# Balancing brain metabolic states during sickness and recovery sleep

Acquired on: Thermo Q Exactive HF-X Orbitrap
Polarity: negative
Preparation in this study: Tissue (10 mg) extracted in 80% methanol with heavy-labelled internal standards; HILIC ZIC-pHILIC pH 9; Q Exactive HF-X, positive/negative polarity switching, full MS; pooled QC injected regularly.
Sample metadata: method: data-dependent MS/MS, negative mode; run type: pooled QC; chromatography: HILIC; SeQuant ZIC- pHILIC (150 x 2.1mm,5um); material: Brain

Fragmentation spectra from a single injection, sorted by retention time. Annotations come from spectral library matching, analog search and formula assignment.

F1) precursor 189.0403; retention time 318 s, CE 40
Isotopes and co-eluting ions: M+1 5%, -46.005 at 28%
59.0135=9 [C2H3O2-]
71.0139=3
73.0294=5 [C3H5O2-]
86.0008=5
99.0086=30 [C4H3O3- (loss of C3H6O3)]
129.0192=100 [C5H5O4- (loss of C2H4O2)]
145.0619=3
174.0168=26 [C6H6O6-•]
189.0402=34 [C7H9O6- precursor]
Result: The ion is C7H9O6-.

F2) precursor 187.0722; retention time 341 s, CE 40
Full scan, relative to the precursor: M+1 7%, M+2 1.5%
58.0296=78 [C2H4NO-]
83.0612=4 [C4H7N2-]
84.0453=5 [C4H6NO-]
101.0719=13 [C4H9N2O- (loss of C3H2O3)]
109.0405=7 [C5H5N2O- (loss of C2H6O3)]
125.0719=100 [C6H9N2O- (loss of CH2O3)]
125.0968=6
127.0512=96 [C5H7N2O2- (loss of C2H4O2)]
128.0351=21 [C5H6NO3- (loss of C2H5NO)]
143.0712=4
143.0826=12 [C6H11N2O2- (loss of CO2)]
145.0618=95 [C5H9N2O3- (loss of C2H2O)]
169.0621=34 [C7H9N2O3- (loss of H2O)]
187.0724=77 [C7H11N2O4- precursor]
Result: Putatively Aceglutamide (C7H12N2O4, [M-H]-): CC(=O)NC(CCC(N)=O)C(=O)O

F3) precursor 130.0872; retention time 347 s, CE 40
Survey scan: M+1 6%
58.0295=2 [C2H4NO- (loss of C4H8O)]
58.9566=1
88.0402=2 [C3H6NO2- (loss of C3H6)]
130.0870=100 [C6H12NO2- precursor]
Result: The ion is C6H12NO2-.

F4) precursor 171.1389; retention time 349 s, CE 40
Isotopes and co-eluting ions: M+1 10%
54.0498=1
59.0135=1 [C2H3O2-]
71.0503=1 [C4H7O-]
86.9050=1
96.9600=8
109.0657=1 [C7H9O- (loss of C3H10O)]
127.0764=8 [C7H11O2- (loss of C3H8)]
127.1128=1 [C8H15O- (loss of C2H4O)]
171.1389=100 [C10H19O2- precursor]
Result: Ion C10H19O2-, likely [M-H]- of C10H20O2; structure open.

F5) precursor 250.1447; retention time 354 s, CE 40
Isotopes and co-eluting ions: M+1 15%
93.0341=2 [C6H5O-]
131.0011=2
131.1048=2
166.0545=2
178.0512=9 [C9H8NO3- (loss of C5H12)]
179.0582=3 [C9H9NO3-•]
184.0477=2
218.1189=3 [C13H16NO2- (loss of CH4O)]
234.1139=3 [C13H16NO3- (loss of CH4)]
250.1450=100 [C14H20NO3- precursor]
Result: Ion C14H20NO3-, likely [M-H]- of C14H21NO3; structure open.

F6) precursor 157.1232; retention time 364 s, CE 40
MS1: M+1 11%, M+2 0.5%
59.0135=100 [C2H3O2- (loss of C7H14)]
96.0455=13
97.0656=18 [C6H9O- (loss of C3H8O)]
112.9604=15
115.0771=18 [C6H11O2- (loss of C3H6)]
117.9293=14
125.9286=23
Result: Ion C9H17O2-, likely [M-H]- of C9H18O2; structure open.
Ranked candidates for C9H18O2 [M-H]-: Isopropyl hexanoate, CCCCCC(=O)OC(C)C 19%; Propyl hexanoate, CCCCCC(=O)OCCC 16%; not listed 65%

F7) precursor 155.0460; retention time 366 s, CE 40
62.9639=8
72.9928=16 [C2HO3- (loss of C4H6N2)]
80.9746=8
81.0458=10 [C4H5N2- (loss of C2H2O3)]
84.0215=13
93.0455=32 [C5H5N2- (loss of CH2O3)]
109.0406=100 [C5H5N2O- (loss of CH2O2)]
111.0815=14
115.9204=7
137.0250=7
137.0353=35 [C6H5N2O2- (loss of H2O)]
137.0607=10
137.0970=8
155.0462=82 [C6H7N2O3- precursor]
Result: The ion is C6H7N2O3-. Likely class: Azoles.

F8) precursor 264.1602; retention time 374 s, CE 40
60.9929=7 [CHO3-]
75.9209=4
178.0509=68 [C9H8NO3- (loss of C6H14)]
179.0570=4
192.0687=5
264.1604=100 [C15H22NO3- precursor]
Result: Ion C15H22NO3-, likely [M-H]- of C15H23NO3; structure open.

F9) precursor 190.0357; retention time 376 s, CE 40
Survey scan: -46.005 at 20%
57.0343=40 [C3H5O-]
59.0137=18 [C2H3O2-]
71.0139=32 [C3H3O2-]
79.8877=14
85.0291=21 [C4H5O2-]
87.0087=21 [C3H3O3-]
99.0089=30 [C4H3O3- (loss of C2H5NO3)]
99.9261=16
102.0196=34 [C3H4NO3- (loss of C3H4O3)]
118.0147=21 [C3H4NO4- (loss of C3H4O2)]
129.0193=100 [C5H5O4- (loss of CH3NO2)]
Result: The ion is C6H8NO6-.

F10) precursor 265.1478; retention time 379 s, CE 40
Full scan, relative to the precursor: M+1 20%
79.9566=3
96.9600=100 [HO4S-]
179.0525=3
265.1469=85 [C12H25O4S- precursor]
Result: Ion C12H25O4S-, likely [M-H]- of C12H26O4S; structure open.
Ranked candidates for C12H26O4S [M-H]-: Dodecyl sulfate, CCCCCCCCCCCCOS(=O)(=O)O 30%; dodecan-5-yl hydrogen sulfate, CCCCCCCC(CCCC)OS(=O)(=O)O 6%; dodecan-6-yl hydrogen sulfate, CCCCCCC(CCCCC)OS(=O)(=O)O 5%; 2-methylundecyl hydrogen sulfate, CCCCCCCCCC(C)COS(=O)(=O)O 5%; 7-methylundecyl hydrogen sulfate, CCCCC(C)CCCCCCOS(=O)(=O)O 5%; not listed 49%

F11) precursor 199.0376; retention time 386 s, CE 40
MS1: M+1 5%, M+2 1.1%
62.9640=88
78.9590=3
80.9746=36 [H2O3P-]
199.0377=100 [C5H12O6P- precursor]
Result: Ion formula probably C5H12O6P-.
Ranked candidates for C5H13O6P [M-H]-: OCC(CO)(CO)COP(O)O 24%; not listed 76%

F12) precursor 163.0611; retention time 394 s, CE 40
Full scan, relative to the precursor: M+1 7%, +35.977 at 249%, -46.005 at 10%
55.0185=8 [C3H3O-]
59.0136=32 [C2H3O2-]
71.0137=35 [C3H3O2- (loss of C3H8O3)]
73.0294=14 [C3H5O2- (loss of C3H6O3)]
78.9589=7
83.0138=16 [C4H3O2- (loss of C2H8O3)]
85.0294=18 [C4H5O2- (loss of C2H6O3)]
89.0241=6 [C3H5O3- (loss of C3H6O2)]
101.0242=100 [C4H5O3- (loss of C2H6O2)]
113.0242=36 [C5H5O3- (loss of CH6O2)]
116.9206=20
131.0345=11 [C5H7O4- (loss of CH4O)]
145.8904=8
163.0613=91 [C6H11O5- precursor]
Result: The ion is C6H11O5-. Likely class: Organooxygen compounds.

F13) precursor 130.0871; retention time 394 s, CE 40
58.0295=3 [C2H4NO- (loss of C4H8O)]
88.0402=7 [C3H6NO2- (loss of C3H6)]
130.0868=100 [C6H12NO2- precursor]
Result: The ion is C6H12NO2-. Likely class: Carboxylic acids and derivatives.

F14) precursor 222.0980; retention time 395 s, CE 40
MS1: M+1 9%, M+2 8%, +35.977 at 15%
59.0136=100 [C2H3O2-]
71.0136=35 [C3H3O2-]
93.0345=24 [C6H5O-]
94.0378=14
96.0453=16 [C5H6NO-]
100.0404=29 [C4H6NO2-]
114.0558=56 [C5H8NO2-]
126.0560=30 [C6H8NO2- (loss of C2H8O4)]
130.0506=23 [C5H8NO3- (loss of C3H8O3)]
137.0241=16 [C7H5O3- (loss of CH11NO3)]
138.0279=17
138.0557=26 [C7H8NO2- (loss of CH8O4)]
156.0666=33 [C7H10NO3- (loss of CH6O3)]
222.0983=90 [C8H16NO6- precursor]
Result: Ion C8H16NO6-, likely [M-H]- of C8H17NO6; structure open. Likely class: Organooxygen compounds.
Ranked candidates for C8H17NO6 [M-H]-: N-(1,3,4,5,6-pentahydroxyhexan-2-yl)acetamide, CC(=O)NC(CO)C(O)C(O)C(O)CO 41%; N-[(2S,3R,4R,5R)-2,3,4,5,6-pentahydroxyhexyl]acetamide, CC(=O)NCC(O)C(O)C(O)C(O)CO 3%; CC(=O)NC(CO)C(O)C(CO)OCO 3%; not listed 53%

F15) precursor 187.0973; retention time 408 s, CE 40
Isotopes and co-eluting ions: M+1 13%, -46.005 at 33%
97.0658=10 [C6H9O- (loss of C3H6O3)]
102.0555=4
123.0814=5 [C8H11O- (loss of CH2O2 + H2O)]
125.0970=100 [C8H13O- (loss of CH2O3)]
143.0712=6
169.0869=4 [C9H13O3- (loss of H2O)]
187.0975=58 [C9H15O4- precursor]
Result: Level 2: Azelaic acid | C9H16O4 | [M-H]- | O=C(O)CCCCCCCC(=O)O. (Lipids and lipid-like molecules / Fatty Acyls)

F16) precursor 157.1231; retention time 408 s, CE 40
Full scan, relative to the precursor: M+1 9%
73.0288=59 [C3H5O2- (loss of C6H12)]
78.9590=88
97.0658=89 [C6H9O- (loss of C3H8O)]
115.0762=100 [C6H11O2- (loss of C3H6)]
141.8898=63
Result: Ion C9H17O2-, likely [M-H]- of C9H18O2; structure open.
Ranked candidates for C9H18O2 [M-H]-: Propyl hexanoate, CCCCCC(=O)OCCC 8%; Isopropyl hexanoate, CCCCCC(=O)OC(C)C 8%; not listed 84%

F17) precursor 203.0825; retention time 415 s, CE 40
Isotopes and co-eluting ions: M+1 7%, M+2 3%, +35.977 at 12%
72.0092=16 [C2H2NO2-]
74.0247=37 [C2H4NO2- glycinate]
78.9587=3
116.0505=100 [C8H6N- from *c1c[nH]c2ccccc12]
130.0663=3 [C9H8N- from *Cc1c[nH]c2ccccc12]
142.0660=27 [C10H8N- (loss of CH3NO2)]
159.0927=23 [C10H11N2- (loss of CO2)]
165.8374=9
167.8340=6
186.0558=5 [C11H8NO2- (loss of NH3)]
203.0827=89 [C11H11N2O2- precursor]
Result: [M-H]- of Tryptophan (C11H12N2O2); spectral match. NC(Cc1c[nH]c2ccccc12)C(=O)O. Class: Organoheterocyclic compounds / Indoles and derivatives.

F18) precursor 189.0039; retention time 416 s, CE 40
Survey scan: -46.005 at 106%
59.0136=61 [C2H3O2-]
68.9980=7 [C3HO2-]
71.0136=18 [C3H3O2-]
73.0292=11 [C3H5O2-]
89.0243=28 [C3H5O3- (loss of C3O4)]
99.0089=38 [C4H3O3- (loss of C2H2O4)]
99.0448=5
103.0589=5
115.0035=6 [C4H3O4- (loss of C2H2O3)]
117.0187=5 [C4H5O4- (loss of C2O3)]
118.9790=5
121.8308=4
129.0194=100
144.9950=6
Result: The ion is C6H5O7-.

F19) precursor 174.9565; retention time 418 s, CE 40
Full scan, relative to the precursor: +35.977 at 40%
78.9590=48 [O3P- (loss of CH5O3P)]
80.9168=14
92.9747=5 [CH2O3P- (loss of H3O3P)]
116.9286=6
156.9461=100 [CH3O5P2- (loss of H2O)]
174.9570=22 [CH5O6P2- precursor]
Result: Ion CH5O6P2-, likely [M-H]- of CH6O6P2; structure open. Likely class: Organic phosphonic acids and derivatives.
Ranked candidates for CH6O6P2 [M-H]-: Medronic acid, O=P(O)(O)CP(=O)(O)O 50%; [hydroxy(hydroxymethyl)phosphoryl]phosphonic acid, O=P(O)(O)P(=O)(O)CO 5%; not listed 45%

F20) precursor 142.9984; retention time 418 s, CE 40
68.9979=8 [C3HO2- (loss of C2H2O3)]
71.0136=29 [C3H3O2- (loss of C2O3)]
96.9927=26 [C4HO3- (loss of CH2O2)]
99.0450=8
99.9256=29
112.9881=19 [C4HO4- (loss of CH2O)]
124.9879=100
140.9830=10
142.9984=86 [C5H3O5- precursor]
Result: The ion is C5H3O5-.

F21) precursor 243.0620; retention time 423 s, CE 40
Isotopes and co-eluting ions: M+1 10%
110.0247=11 [C5H4NO2-]
111.0198=5 [C4H3N2O2- from *c1cnc(O)nc1O]
140.0354=11 [C6H6NO3-]
153.0304=100 [C6H5N2O3- (loss of C3H6O3)]
183.0410=11 [C7H7N2O4- (loss of C2H4O2)]
243.0618=20 [C9H11N2O6- precursor]
Result: Putatively Pseudouridine (C9H12N2O6, [M-H]-): OCC1OC(c2cnc(O)nc2O)C(O)C1O

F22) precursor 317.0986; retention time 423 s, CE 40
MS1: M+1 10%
58.0296=20 [C2H4NO-]
82.0297=42 [C4H4NO-]
96.0090=37 [C4H2NO2-]
96.9930=12 [C4HO3-]
110.0246=14 [C5H4NO2-]
112.0402=22 [C5H6NO2-]
116.9285=30
128.0352=96 [C5H6NO3-]
142.0508=100 [C6H8NO3-]
156.0302=53 [C6H6NO4-]
160.0619=14 [C6H10NO4-]
240.0511=28 [C10H10NO6- (loss of C2H7NO2)]
299.0881=15 [C12H15N2O7- (loss of H2O)]
317.0994=22 [C12H17N2O8- precursor]
Result: Ion C12H17N2O8-, likely [M-H]- of C12H18N2O8; structure open.

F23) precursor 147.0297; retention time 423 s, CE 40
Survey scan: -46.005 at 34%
57.0342=22 [C3H5O- (loss of C2H2O4)]
59.0136=100 [C2H3O2- (loss of C3H4O3)]
61.9881=23
71.0136=18 [C3H3O2- (loss of C2H4O3)]
75.0086=19 [C2H3O3- (loss of C3H4O2)]
85.0294=10 [C4H5O2- (loss of CH2O3)]
87.0087=24 [C3H3O3- (loss of C2H4O2)]
99.0086=12 [C4H3O3- (loss of CH4O2)]
112.9535=7
129.0197=16 [C5H5O4- (loss of H2O)]
147.0300=47 [C5H7O5- precursor]
Result: The ion is C5H7O5-.

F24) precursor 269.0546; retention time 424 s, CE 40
87.0563=6 [C3H7N2O-]
101.0357=6 [C3H5N2O2-]
115.0509=17 [C4H7N2O2-]
119.9020=7
125.0357=11 [C5H5N2O2-]
143.0461=100 [C5H7N2O3-]
147.0261=6
156.8951=30
184.0584=6
199.0562=6
233.0774=31 [C8H13N2O6- (loss of HCl)]
269.0583=7
Result: Ion C8H14ClN2O6-, likely [M+Cl]- of C8H14N2O6; structure open.
Ranked candidates for C8H14N2O6 [M+Cl]-: O=CNCC(=O)NC1OC(CO)C(O)C1O 25%; O=CNCC(=O)NC1OCC(O)C(O)C1O (in silico) 10%; NC(=O)CN(C=O)C1OC(CO)C(O)C1O 6%; not listed 59%

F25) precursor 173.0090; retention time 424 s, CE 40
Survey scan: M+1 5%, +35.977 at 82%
55.0187=12 [C3H3O-]
71.0138=100 [C3H3O2-]
73.0293=7 [C3H5O2- (loss of C3O4)]
78.9188=29
83.0138=10 [C4H3O2- (loss of C2H2O4)]
92.9747=11
99.0086=47 [C4H3O3- (loss of C2H2O3)]
112.9881=16 [C4HO4- (loss of C2H4O2)]
124.9880=32
129.0190=5 [C5H5O4- (loss of CO2)]
136.8626=5
142.9984=76 [C5H3O5- (loss of CH2O)]
154.9470=24
173.0089=32 [C6H5O6- precursor]
Result: The ion is C6H5O6-.

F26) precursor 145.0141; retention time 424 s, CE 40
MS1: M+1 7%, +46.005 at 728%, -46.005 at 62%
55.0186=11 [C3H3O- (loss of C2H2O4)]
59.0136=20 [C2H3O2- (loss of C3H2O3)]
71.0138=100 [C3H3O2- (loss of C2H2O3)]
83.0500=23
87.0086=46 [C3H3O3- (loss of C2H2O2)]
99.0087=11 [C4H3O3- (loss of CH2O2)]
100.9258=24
101.0607=52
115.0036=65 [C4H3O4- (loss of CH2O)]
145.0145=48 [C5H5O5- precursor]
Result: The ion is C5H5O5-.

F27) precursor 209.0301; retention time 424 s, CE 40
57.0344=21 [C3H5O-]
59.0137=14 [C2H3O2-]
71.0138=13 [C3H3O2-]
72.9930=90 [C2HO3-]
87.0087=100 [C3H3O3-]
99.0087=22 [C4H3O3-]
111.0086=18 [C5H3O3- (loss of CH6O5)]
112.9880=23 [C4HO4- (loss of C2H8O4)]
129.0190=19 [C5H5O4- (loss of CH4O4)]
142.9985=82 [C5H3O5- (loss of CH6O3)]
147.0303=15 [C5H7O5- (loss of CH2O3)]
154.9475=25
173.0092=26 [C6H5O6- (loss of 2 H2O)]
191.0201=13 [C6H7O7- (loss of H2O)]
Result: The ion is C6H9O8-.

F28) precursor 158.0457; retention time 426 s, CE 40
58.0099=34
58.0295=61 [C2H4NO-]
61.9879=100
71.0136=39 [C3H3O2- (loss of C3H5NO2)]
78.9586=53
98.0249=43 [C4H4NO2- (loss of C2H4O2)]
110.0241=30 [C5H4NO2- (loss of CH4O2)]
115.0762=34
127.8890=36
Result: The ion is C6H8NO4-.

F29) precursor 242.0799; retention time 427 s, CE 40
61.9882=3
78.9590=100 [O3P-]
85.0291=3
109.0406=3
152.9960=19 [C3H6O5P- (loss of C4H11NO)]
168.0431=43 [C4H11NO4P- (loss of C3H6O2)]
171.0058=5 [C3H8O6P- (loss of C4H9N)]
198.1145=4
242.0801=65 [C7H17NO6P- precursor]
Result: The ion is C7H17NO6P-.

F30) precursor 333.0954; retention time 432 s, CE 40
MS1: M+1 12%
78.9590=58 [O3P-]
116.9284=3
167.0109=4 [C4H8O5P-]
197.0220=6 [C5H10O6P-]
215.0331=17 [C5H12O7P-]
219.0144=5
231.1460=3
231.1686=2
237.0256=2
288.0272=2
333.0956=100 [C10H22O10P- precursor]
Result: Ion C10H22O10P-, likely [M-H]- of C10H23O10P; structure open.
Ranked candidates for C10H23O10P [M-H]-: O=P(O)(OCC(CO)(CO)CO)OCC(CO)(CO)CO 49%; not listed 51%

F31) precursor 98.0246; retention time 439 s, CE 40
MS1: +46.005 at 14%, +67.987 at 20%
51.9325=2
70.0298=5 [C3H4NO- (loss of CO)]
91.0729=2
98.0246=100 [C4H4NO2- precursor]
Result: The ion is C4H4NO2-.

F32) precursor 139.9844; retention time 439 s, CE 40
73.0294=4
76.0225=6 [C2H6NS- (loss of O2S)]
95.9344=100
99.9257=5
110.0252=3
113.9351=14
139.9844=88 [C2H6NO2S2- precursor]
Result: Ion C2H6NO2S2-, likely [M-H]- of C2H7NO2S2; structure open.
Ranked candidates for C2H7NO2S2 [M-H]-: [hydroxysulfonothioyl(methyl)amino]methane, CN(C)S(=O)(O)=S 51%; Thiotaurine, NCCS(=O)(O)=S 12%; (hydroxysulfonothioylamino)ethane, CCNS(=O)(O)=S 4%; not listed 33%

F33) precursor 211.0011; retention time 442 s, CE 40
62.9638=2
78.9589=32 [O3P-]
96.9696=12 [H2O4P-]
99.9255=4
110.9537=1
120.9692=7 [C2H2O4P- (loss of C3H6O3)]
167.1441=2
192.9031=2
196.1708=1
211.0013=100 [C5H8O7P- precursor]
Result: Ion C5H8O7P-, likely [M-H]- of C5H9O7P; structure open.
Ranked candidates for C5H9O7P [M-H]-: O=P1(O)OC2OCC(O)C(O)C2O1 21%; O=P1(O)OC2OC(CO)C(O)C2O1 14%; not listed 65%
